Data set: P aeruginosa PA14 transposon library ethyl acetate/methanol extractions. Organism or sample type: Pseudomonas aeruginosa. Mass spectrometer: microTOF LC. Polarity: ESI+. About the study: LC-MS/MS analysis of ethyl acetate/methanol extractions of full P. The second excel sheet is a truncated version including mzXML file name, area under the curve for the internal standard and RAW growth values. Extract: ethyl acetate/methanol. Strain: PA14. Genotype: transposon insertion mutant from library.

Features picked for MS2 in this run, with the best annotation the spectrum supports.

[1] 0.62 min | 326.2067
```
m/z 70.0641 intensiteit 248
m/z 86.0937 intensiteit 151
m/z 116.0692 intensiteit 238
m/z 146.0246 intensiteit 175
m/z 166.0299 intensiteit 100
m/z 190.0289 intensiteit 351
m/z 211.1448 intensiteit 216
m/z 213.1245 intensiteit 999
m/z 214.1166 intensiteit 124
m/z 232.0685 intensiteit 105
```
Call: Likely formula C16H27N3O4 ([M+H]+, ion C16H28N3O4+).
Ranked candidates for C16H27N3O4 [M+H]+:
- Ile-Pro-Pro, CCC(C)C(N)C(=O)N1CCCC1C(=O)N1CCCC1C(=O)O 0.31
- Leu-Pro-Pro, CC(C)CC(N)C(=O)N1CCCC1C(=O)N1CCCC1C(=O)O 0.29
- something else 0.40
Peak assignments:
- 70.0641 C4H8N+
- 116.0692 C5H10NO2+
- 211.1448 C11H19N2O2+
- 213.1245 C10H17N2O3+
- 214.1166 C9H16N3O3+

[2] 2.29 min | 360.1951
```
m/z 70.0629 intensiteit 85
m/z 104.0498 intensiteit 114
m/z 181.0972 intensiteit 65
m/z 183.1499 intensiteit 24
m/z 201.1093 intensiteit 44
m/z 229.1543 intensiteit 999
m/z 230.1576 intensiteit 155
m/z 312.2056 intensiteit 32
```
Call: Ion formula C16H30N3O4S+; adduct and structure open. Possibly formed in the source.
Peak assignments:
- 104.0498 C7H6N+
- 181.0972 C9H13N2O2+
- 229.1543 C11H21N2O3+

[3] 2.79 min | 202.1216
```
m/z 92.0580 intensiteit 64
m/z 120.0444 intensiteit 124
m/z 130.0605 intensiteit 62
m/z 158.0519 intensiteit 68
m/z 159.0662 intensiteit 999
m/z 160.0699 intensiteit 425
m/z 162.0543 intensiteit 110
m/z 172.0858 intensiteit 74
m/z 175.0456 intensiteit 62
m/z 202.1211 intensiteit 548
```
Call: Likely formula C13H15NO ([M+H]+, ion C13H16NO+). Likely class: Quinolines and derivatives.
Ranked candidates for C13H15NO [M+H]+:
- 2-(2-methylpropyl)-1H-quinolin-4-one, CC(C)Cc1cc(=O)c2ccccc2[nH]1 0.49
- 2-butyl-1H-quinolin-4-one, CCCCc1cc(=O)c2ccccc2[nH]1 0.17
- something else 0.34
Peak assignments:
- 120.0444 C7H6NO+ (loss of C6H10)
- 202.1211 C13H16NO+ (precursor)

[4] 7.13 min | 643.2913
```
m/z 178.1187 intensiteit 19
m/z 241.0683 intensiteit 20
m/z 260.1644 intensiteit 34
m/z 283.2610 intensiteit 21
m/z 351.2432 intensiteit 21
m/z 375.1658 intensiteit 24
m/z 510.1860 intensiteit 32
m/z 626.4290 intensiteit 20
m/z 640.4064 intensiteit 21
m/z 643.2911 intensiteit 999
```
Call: Likely formula C33H50O7P2 ([M+Na]+, ion C33H50NaO7P2+). Another ion of the same compound would help confirm this.
Peak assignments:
- 283.2610 C18H35O2+
- 643.2911 C33H50NaO7P2+ (precursor)
